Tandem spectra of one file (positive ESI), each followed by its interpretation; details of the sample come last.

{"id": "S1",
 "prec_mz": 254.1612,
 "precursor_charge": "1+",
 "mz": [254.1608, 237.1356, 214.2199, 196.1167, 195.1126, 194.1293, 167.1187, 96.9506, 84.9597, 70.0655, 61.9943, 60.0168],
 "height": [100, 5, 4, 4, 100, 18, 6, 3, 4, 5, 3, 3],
 "ann": ["C11H20N5O2+ precursor", "C11H17N4O2+ loss of NH3", "", "", "C10H15N2O2+ loss of CH5N3", "C10H16N3O+ loss of CH4N2O", "C9H15N2O+ loss of C2H5N3O", "", "", "C4H8N+", "", ""]}
-> Ion C11H20N5O2+, likely [M+H]+ of C11H19N5O2; structure open. Likely class: Carboxylic acids and derivatives. Estimated probability 0.96. Elutes at 0.2 min.
Chance of each structure for C11H19N5O2 [M+H]+: 0.35 Verpacamide A, NC(N)=NCCCC1NC(=O)C2CCCN2C1=O; 0.65 something else

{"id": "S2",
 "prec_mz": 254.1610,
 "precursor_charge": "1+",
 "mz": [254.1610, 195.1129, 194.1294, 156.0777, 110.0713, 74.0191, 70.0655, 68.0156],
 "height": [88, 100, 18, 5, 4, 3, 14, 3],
 "ann": ["C11H20N5O2+ precursor", "C10H15N2O2+ loss of CH5N3", "C10H16N3O+ loss of CH4N2O", "C6H10N3O2+ loss of C5H10N2", "", "", "C4H8N+", ""]}
-> Ion C11H20N5O2+, likely [M+H]+ of C11H19N5O2; structure open. Likely class: Carboxylic acids and derivatives. Estimated probability 0.95. Elutes at 0.8 min.
Chance of each structure for C11H19N5O2 [M+H]+: 0.35 Verpacamide A, NC(N)=NCCCC1NC(=O)C2CCCN2C1=O; 0.65 something else

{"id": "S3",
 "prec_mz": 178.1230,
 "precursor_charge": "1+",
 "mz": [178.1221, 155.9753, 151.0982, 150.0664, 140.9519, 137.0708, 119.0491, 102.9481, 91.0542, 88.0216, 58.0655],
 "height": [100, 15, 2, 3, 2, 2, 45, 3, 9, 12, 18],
 "ann": ["C11H16NO+ precursor", "", "", "", "", "", "C8H7O+ loss of C3H9N", "", "C7H7+ loss of C4H9NO", "", "C3H8N+"]}
-> Composition C11H16NO+; not identified further. Estimated probability 1.00. Elutes at 2.0 min.
Chance of each structure for C11H16NO [M]+: 0.23 trimethyl(phenacyl)azanium, C[N+](C)(C)CC(=O)c1ccccc1; 0.18 (3-formylphenyl)methyl-trimethylazanium, C[N+](C)(C)Cc1cccc(C=O)c1; 0.17 (2-formylphenyl)methyl-trimethylazanium, C[N+](C)(C)Cc1ccccc1C=O; 0.04 (4-formylphenyl)methyl-trimethylazanium, C[N+](C)(C)Cc1ccc(C=O)cc1; 0.38 something else

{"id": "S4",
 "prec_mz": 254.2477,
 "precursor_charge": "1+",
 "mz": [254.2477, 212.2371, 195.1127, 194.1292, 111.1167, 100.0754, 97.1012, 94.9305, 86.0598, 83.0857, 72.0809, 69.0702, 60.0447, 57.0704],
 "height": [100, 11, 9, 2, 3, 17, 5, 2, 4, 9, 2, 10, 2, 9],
 "ann": ["C16H32NO+ precursor", "C14H30N+ loss of C2H2O", "", "", "C8H15+", "C5H10NO+", "C7H13+", "", "C4H8NO+", "C6H11+", "C4H10N+", "C5H9+", "C2H6NO+", "C4H9+"]}
-> Composition C16H32NO+; not identified further. Estimated probability 0.99. Elutes at 2.3 min.
Chance of each structure: 0.21 N-(3-hydroxytetradecan-2-yl)acetamide, CCCCCCCCCCCC(O)C(C)NC(C)=O as [M+H-H2O]+; 0.06 N-tetradec-1-enylacetamide, CCCCCCCCCCCCC=CNC(C)=O as [M+H]+; 0.73 something else

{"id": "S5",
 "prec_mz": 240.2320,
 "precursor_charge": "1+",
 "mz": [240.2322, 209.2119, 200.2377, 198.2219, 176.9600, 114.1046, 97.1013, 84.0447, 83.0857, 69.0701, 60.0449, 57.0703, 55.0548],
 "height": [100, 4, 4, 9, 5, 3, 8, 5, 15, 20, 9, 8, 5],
 "ann": ["C15H30NO+ precursor", "", "", "C13H28N+ loss of C2H2O", "", "", "C7H13+", "C4H6NO+", "C6H11+", "C5H9+", "C2H6NO+", "C4H9+", "C4H7+"]}
-> Composition C15H30NO+; not identified further. Estimated probability 1.00. Elutes at 2.3 min.

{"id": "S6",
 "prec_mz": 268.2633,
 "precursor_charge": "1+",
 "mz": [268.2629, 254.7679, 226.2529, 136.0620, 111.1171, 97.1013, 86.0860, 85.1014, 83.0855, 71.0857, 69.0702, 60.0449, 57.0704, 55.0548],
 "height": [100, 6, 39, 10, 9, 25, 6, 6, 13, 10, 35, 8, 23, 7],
 "ann": ["C17H34NO+ precursor", "", "C15H32N+ loss of C2H2O", "", "C8H15+", "C7H13+", "", "C6H13+", "C6H11+", "C5H11+", "C5H9+", "C2H6NO+", "C4H9+", "C4H7+"]}
-> Composition C17H34NO+; not identified further. Estimated probability 1.00. Elutes at 2.4 min.

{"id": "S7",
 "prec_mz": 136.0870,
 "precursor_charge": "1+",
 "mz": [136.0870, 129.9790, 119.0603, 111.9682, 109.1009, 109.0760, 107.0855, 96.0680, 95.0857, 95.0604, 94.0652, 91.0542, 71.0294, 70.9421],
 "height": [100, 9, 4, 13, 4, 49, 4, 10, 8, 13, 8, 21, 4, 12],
 "ann": ["C7H10N3+ precursor", "", "C7H7N2+ loss of NH3", "", "", "C6H9N2+ loss of HCN", "", "", "", "C5H7N2+ loss of C2H3N", "C6H8N+ loss of CH2N2", "", "", ""]}
-> Composition C7H10N3+; not identified further. Estimated probability 1.00. Elutes at 2.4 min.

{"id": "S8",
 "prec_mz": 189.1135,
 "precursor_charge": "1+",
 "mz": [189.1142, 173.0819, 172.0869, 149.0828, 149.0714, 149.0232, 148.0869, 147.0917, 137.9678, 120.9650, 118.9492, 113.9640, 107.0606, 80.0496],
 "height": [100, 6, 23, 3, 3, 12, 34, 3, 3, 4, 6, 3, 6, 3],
 "ann": ["C10H13N4+ precursor", "C9H9N4+ loss of CH4", "C10H10N3+ loss of NH3", "C7H9N4+ loss of C3H4", "", "", "C8H10N3+ loss of C2H3N", "C9H11N2+ loss of CH2N2", "", "", "", "", "C6H7N2+ loss of C4H6N2", "C5H6N+"]}
-> Composition C10H13N4+; not identified further. Estimated probability 0.99. Elutes at 2.4 min.

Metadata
MS platform: Q Exactive
Run type: blank
Method: C18 RP-UHPLC positive, Q Exactive
Title: cheese cultures - Jan 2018
Keywords: cheese, bacteria, fungi, untargeted
